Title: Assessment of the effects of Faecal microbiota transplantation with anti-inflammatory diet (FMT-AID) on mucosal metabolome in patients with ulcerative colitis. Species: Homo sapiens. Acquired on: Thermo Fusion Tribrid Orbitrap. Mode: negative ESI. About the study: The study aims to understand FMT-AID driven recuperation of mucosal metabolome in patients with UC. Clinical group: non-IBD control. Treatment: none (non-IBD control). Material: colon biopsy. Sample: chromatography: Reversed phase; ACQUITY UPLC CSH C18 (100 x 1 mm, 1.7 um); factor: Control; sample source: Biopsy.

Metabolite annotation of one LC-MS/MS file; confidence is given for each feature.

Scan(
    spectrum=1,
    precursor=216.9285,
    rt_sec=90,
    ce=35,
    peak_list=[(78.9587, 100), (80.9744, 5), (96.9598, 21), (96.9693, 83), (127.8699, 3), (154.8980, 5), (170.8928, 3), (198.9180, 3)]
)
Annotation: Unassigned.

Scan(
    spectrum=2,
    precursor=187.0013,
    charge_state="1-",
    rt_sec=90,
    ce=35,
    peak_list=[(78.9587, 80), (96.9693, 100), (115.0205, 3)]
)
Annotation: Ion C3H8O7P-, likely [M-H]- of C3H9O7P; structure open. Likely class: Organic phosphoric acids and derivatives.
Peaks: 78.9587 = O3P- | 96.9693 = H2O4P- loss of C3H6O3
Possible structures for C3H9O7P [M-H]- (probability): [(2R)-2,3,3-trihydroxypropyl] dihydrogen phosphate, O=P(O)(O)OCC(O)C(O)O 0.32 | 1,2,3-trihydroxypropyl dihydrogen phosphate, O=P(O)(O)OC(O)C(O)CO 0.11 | 2,2,3-trihydroxypropyl dihydrogen phosphate, O=P(O)(O)OCC(O)(O)CO 0.06 | CC(O)C(O)(O)OP(=O)(O)O (in silico) 0.03 | something else 0.48

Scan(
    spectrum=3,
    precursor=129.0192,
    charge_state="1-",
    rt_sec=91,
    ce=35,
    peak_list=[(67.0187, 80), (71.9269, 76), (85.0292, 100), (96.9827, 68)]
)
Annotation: The ion is C5H5O4-.
Peaks: 67.0187 = C4H3O- loss of CH2O3 | 85.0292 = C4H5O2- loss of CO2

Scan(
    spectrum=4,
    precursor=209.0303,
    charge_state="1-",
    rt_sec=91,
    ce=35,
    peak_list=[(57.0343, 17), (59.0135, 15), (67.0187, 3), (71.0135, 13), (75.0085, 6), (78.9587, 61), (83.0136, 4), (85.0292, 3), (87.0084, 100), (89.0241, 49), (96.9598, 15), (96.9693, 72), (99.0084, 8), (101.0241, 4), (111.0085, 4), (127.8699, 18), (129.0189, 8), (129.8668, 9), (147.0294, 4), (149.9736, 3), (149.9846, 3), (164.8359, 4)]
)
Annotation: Ion C6H9O8-, likely [M-H]- of C6H10O8; structure open.
Peaks: 57.0343 = C3H5O- | 59.0135 = C2H3O2- | 71.0135 = C3H3O2- | 75.0085 = C2H3O3- | 87.0084 = C3H3O3- | 89.0241 = C3H5O3- | 99.0084 = C4H3O3- | 129.0189 = C5H5O4- loss of CH4O4 | 147.0294 = C5H7O5- loss of CH2O3
Possible structures for C6H10O8 [M-H]- (probability): 2-hydroxy-2-(1,2,3-trihydroxypropyl)propanedioic acid, O=C(O)C(O)(C(=O)O)C(O)C(O)CO 0.08 | O=C(O)C(=O)C(O)C(O)C(O)C(O)O (in silico) 0.05 | something else 0.87

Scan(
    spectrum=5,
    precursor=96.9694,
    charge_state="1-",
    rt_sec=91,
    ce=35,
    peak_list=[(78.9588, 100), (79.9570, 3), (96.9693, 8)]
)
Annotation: The ion is H2O4P-. Possibly formed in the source.
Peaks: 78.9588 = O3P- loss of H2O | 96.9693 = H2O4P- precursor

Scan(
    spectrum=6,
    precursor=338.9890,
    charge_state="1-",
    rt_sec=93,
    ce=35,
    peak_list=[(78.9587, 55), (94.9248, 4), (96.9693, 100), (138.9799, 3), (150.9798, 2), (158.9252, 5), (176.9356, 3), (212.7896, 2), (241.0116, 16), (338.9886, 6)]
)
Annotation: Ion C6H13O12P2-, likely [M-H]- of C6H14O12P2; structure open. Likely class: Organooxygen compounds.
Peaks: 78.9587 = O3P- | 96.9693 = H2O4P- | 241.0116 = C6H10O8P- loss of H3PO4 | 338.9886 = C6H13O12P2- precursor
Possible structures for C6H14O12P2 [M-H]- (probability): Fosfructose, O=P(O)(O)OCC1OC(O)(COP(=O)(O)O)C(O)C1O 0.30 | 1,6-di-O-phosphono-fructose, O=C(COP(=O)(O)O)C(O)C(O)C(O)COP(=O)(O)O 0.14 | Fructose 2,6-bisphosphate, O=P(O)(O)OCC1OC(CO)(OP(=O)(O)O)C(O)C1O 0.13 | something else 0.43

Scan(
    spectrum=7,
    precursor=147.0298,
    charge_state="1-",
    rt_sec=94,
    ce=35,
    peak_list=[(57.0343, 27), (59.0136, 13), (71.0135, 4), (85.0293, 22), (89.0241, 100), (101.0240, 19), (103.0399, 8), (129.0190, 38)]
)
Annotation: The ion is C5H7O5-.
Peaks: 57.0343 = C3H5O- loss of C2H2O4 | 59.0136 = C2H3O2- loss of C3H4O3 | 71.0135 = C3H3O2- loss of C2H4O3 | 85.0293 = C4H5O2- loss of CH2O3 | 89.0241 = C3H5O3- loss of C2H2O2 | 101.0240 = C4H5O3- loss of CH2O2 | 103.0399 = C4H7O3- loss of CO2 | 129.0190 = C5H5O4- loss of H2O

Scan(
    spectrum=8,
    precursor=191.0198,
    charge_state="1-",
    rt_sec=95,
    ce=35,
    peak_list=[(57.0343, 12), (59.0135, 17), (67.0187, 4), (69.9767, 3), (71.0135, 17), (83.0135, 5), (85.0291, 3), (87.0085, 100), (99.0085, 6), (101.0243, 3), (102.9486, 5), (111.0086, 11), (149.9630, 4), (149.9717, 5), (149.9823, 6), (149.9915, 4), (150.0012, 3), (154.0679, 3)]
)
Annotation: Ion C6H7O7-, likely [M-H]- of C6H8O7; structure open.
Peaks: 57.0343 = C3H5O- | 59.0135 = C2H3O2- | 71.0135 = C3H3O2- | 83.0135 = C4H3O2- | 87.0085 = C3H3O3- | 99.0085 = C4H3O3- loss of C2H4O4 | 111.0086 = C5H3O3- loss of CH4O4
Possible structures for C6H8O7 [M-H]- (probability): O=C(O)C(=O)C(=O)C(O)C(O)CO 0.38 | something else 0.62

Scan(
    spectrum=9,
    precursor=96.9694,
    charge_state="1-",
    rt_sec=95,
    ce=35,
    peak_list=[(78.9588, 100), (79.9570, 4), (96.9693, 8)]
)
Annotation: The ion is H2O4P-. Possibly formed in the source.
Peaks: 78.9588 = O3P- loss of H2O | 96.9693 = H2O4P- precursor

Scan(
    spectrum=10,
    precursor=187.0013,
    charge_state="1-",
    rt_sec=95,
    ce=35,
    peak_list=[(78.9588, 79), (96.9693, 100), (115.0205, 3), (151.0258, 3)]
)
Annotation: Ion C3H8O7P-, likely [M-H]- of C3H9O7P; structure open. Likely class: Organic phosphoric acids and derivatives.
Peaks: 78.9588 = O3P- | 96.9693 = H2O4P- loss of C3H6O3
Possible structures for C3H9O7P [M-H]- (probability): [(2R)-2,3,3-trihydroxypropyl] dihydrogen phosphate, O=P(O)(O)OCC(O)C(O)O 0.32 | 1,2,3-trihydroxypropyl dihydrogen phosphate, O=P(O)(O)OC(O)C(O)CO 0.11 | 2,2,3-trihydroxypropyl dihydrogen phosphate, O=P(O)(O)OCC(O)(O)CO 0.06 | CC(O)C(O)(O)OP(=O)(O)O (in silico) 0.03 | something else 0.48

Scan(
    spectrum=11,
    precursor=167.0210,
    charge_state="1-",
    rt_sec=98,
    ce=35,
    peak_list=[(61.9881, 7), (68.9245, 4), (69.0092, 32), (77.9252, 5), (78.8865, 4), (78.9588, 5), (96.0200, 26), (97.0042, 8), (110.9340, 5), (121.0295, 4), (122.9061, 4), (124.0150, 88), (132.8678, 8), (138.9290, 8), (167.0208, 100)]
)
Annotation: [M-H]- of C5H4N4O3: Uric acid, O=c1[nH]c(=O)c2[nH]c(O)nc2[nH]1. Likely class: Imidazopyrimidines.
Peaks: 69.0092 = C2HN2O- loss of C3H2N2O2 | 96.0200 = C3H2N3O- loss of C2HNO2 | 97.0042 = C3HN2O2- loss of C2H2N2O | 124.0150 = C4H2N3O2- loss of HNCO | 167.0208 = C5H3N4O3- precursor
Possible structures for C5H4N4O3 [M-H]- (probability): Uric acid, O=c1[nH]c(=O)c2[nH]c(O)nc2[nH]1 0.92 | something else 0.08

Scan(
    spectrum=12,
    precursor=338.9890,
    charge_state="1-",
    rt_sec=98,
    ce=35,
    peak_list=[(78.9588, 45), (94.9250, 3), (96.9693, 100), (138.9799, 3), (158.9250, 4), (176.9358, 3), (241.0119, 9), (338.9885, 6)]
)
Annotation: Ion C6H13O12P2-, likely [M-H]- of C6H14O12P2; structure open. Likely class: Organooxygen compounds.
Peaks: 78.9588 = O3P- | 96.9693 = H2O4P- | 241.0119 = C6H10O8P- loss of H3PO4 | 338.9885 = C6H13O12P2- precursor
Possible structures for C6H14O12P2 [M-H]- (probability): Fosfructose, O=P(O)(O)OCC1OC(O)(COP(=O)(O)O)C(O)C1O 0.30 | 1,6-di-O-phosphono-fructose, O=C(COP(=O)(O)O)C(O)C(O)C(O)COP(=O)(O)O 0.14 | Fructose 2,6-bisphosphate, O=P(O)(O)OCC1OC(CO)(OP(=O)(O)O)C(O)C1O 0.13 | something else 0.43

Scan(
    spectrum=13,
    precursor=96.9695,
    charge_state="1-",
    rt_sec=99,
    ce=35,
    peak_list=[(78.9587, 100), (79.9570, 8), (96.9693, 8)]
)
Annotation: The ion is H2O4P-. Possibly formed in the source.
Peaks: 78.9587 = O3P- loss of H2O | 96.9693 = H2O4P- precursor

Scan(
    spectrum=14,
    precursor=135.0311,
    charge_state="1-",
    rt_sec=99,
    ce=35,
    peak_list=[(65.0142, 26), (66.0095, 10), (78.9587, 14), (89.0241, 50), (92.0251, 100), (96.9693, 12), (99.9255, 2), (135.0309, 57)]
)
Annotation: The ion is C5H3N4O-.
Peaks: 65.0142 = C3HN2- loss of C2H2N2O | 92.0251 = C4H2N3- loss of HNCO | 135.0309 = C5H3N4O- precursor

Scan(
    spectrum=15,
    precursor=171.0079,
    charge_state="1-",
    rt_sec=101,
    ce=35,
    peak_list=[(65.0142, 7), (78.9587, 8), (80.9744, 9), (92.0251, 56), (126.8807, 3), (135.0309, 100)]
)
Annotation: The ion is C5H4ClN4O-.
Peaks: 65.0142 = C3HN2- | 92.0251 = C4H2N3- loss of CH2ClNO | 135.0309 = C5H3N4O- loss of HCl
Possible structures for C5H4N4O [M+Cl]- (probability): Hypoxanthine, Oc1ncnc2nc[nH]c12 0.30 | 2-Hydroxypurine, O=c1ncc2[nH]cnc2[nH]1 0.04 | something else 0.66

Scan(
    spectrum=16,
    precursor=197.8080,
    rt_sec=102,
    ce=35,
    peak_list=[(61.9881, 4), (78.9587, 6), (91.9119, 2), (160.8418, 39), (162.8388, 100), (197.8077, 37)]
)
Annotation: Unassigned.

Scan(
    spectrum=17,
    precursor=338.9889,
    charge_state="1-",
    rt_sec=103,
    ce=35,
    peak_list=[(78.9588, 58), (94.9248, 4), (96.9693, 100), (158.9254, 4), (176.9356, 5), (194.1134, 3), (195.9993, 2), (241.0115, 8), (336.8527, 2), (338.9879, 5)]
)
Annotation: Ion C6H13O12P2-, likely [M-H]- of C6H14O12P2; structure open. Likely class: Organooxygen compounds.
Peaks: 78.9588 = O3P- | 96.9693 = H2O4P- | 241.0115 = C6H10O8P- loss of H3PO4 | 338.9879 = C6H13O12P2- precursor
Possible structures for C6H14O12P2 [M-H]- (probability): Fosfructose, O=P(O)(O)OCC1OC(O)(COP(=O)(O)O)C(O)C1O 0.30 | 1,6-di-O-phosphono-fructose, O=C(COP(=O)(O)O)C(O)C(O)C(O)COP(=O)(O)O 0.14 | Fructose 2,6-bisphosphate, O=P(O)(O)OCC1OC(CO)(OP(=O)(O)O)C(O)C1O 0.13 | something else 0.43

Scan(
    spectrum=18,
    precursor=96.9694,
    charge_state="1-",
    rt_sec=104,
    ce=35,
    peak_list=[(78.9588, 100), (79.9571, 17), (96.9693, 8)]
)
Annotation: The ion is H2O4P-. Possibly formed in the source.
Peaks: 78.9588 = O3P- loss of H2O | 96.9693 = H2O4P- precursor

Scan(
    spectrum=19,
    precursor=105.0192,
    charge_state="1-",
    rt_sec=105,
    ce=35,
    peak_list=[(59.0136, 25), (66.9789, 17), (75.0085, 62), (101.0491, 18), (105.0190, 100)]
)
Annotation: The ion is C3H5O4-.
Peaks: 59.0136 = C2H3O2- loss of CH2O2 | 75.0085 = C2H3O3- loss of CH2O | 105.0190 = C3H5O4- precursor

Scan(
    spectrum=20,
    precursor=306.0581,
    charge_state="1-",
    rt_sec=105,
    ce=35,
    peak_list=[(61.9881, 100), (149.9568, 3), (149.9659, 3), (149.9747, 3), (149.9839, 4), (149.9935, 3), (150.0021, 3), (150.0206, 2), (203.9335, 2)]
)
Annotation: Not annotated.

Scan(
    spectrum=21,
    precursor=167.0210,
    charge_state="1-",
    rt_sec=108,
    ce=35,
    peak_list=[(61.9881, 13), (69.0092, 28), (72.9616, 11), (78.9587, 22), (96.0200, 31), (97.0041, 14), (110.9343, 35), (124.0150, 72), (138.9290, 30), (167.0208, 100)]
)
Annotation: The ion is C5H3N4O3-. Likely class: Imidazopyrimidines.
Peaks: 69.0092 = C2HN2O- loss of C3H2N2O2 | 96.0200 = C3H2N3O- loss of C2HNO2 | 97.0041 = C3HN2O2- loss of C2H2N2O | 124.0150 = C4H2N3O2- loss of HNCO | 167.0208 = C5H3N4O3- precursor

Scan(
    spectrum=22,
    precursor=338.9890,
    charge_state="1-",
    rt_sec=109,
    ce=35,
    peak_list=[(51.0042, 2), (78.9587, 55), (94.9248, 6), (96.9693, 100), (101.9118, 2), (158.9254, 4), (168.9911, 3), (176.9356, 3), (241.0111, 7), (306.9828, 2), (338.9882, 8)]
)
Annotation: Ion C6H13O12P2-, likely [M-H]- of C6H14O12P2; structure open. Likely class: Organooxygen compounds.
Peaks: 78.9587 = O3P- | 96.9693 = H2O4P- | 241.0111 = C6H10O8P- loss of H3PO4 | 338.9882 = C6H13O12P2- precursor
Possible structures for C6H14O12P2 [M-H]- (probability): Fosfructose, O=P(O)(O)OCC1OC(O)(COP(=O)(O)O)C(O)C1O 0.30 | 1,6-di-O-phosphono-fructose, O=C(COP(=O)(O)O)C(O)C(O)C(O)COP(=O)(O)O 0.14 | Fructose 2,6-bisphosphate, O=P(O)(O)OCC1OC(CO)(OP(=O)(O)O)C(O)C1O 0.13 | something else 0.43

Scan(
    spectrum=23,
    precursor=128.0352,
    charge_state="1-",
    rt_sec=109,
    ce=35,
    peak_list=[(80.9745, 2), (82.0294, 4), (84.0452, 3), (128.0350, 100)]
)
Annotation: The ion is C5H6NO3-.
Peaks: 82.0294 = C4H4NO- loss of CH2O2 | 84.0452 = C4H6NO- loss of CO2 | 128.0350 = C5H6NO3- precursor

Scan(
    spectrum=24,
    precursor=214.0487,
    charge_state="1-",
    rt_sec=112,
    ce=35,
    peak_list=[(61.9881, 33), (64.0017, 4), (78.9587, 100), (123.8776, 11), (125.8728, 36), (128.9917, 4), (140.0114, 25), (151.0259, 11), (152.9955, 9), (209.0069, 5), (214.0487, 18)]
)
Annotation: The ion is C5H13NO6P-. Likely class: Glycerophospholipids.
Peaks: 78.9587 = O3P- | 140.0114 = C2H7NO4P- loss of C3H6O2 | 152.9955 = C3H6O5P- loss of C2H7NO | 214.0487 = C5H13NO6P- precursor

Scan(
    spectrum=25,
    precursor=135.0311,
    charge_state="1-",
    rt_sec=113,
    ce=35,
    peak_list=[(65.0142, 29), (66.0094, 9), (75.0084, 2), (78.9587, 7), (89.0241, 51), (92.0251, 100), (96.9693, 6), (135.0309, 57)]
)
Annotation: The ion is C5H3N4O-.
Peaks: 65.0142 = C3HN2- loss of C2H2N2O | 92.0251 = C4H2N3- loss of HNCO | 135.0309 = C5H3N4O- precursor
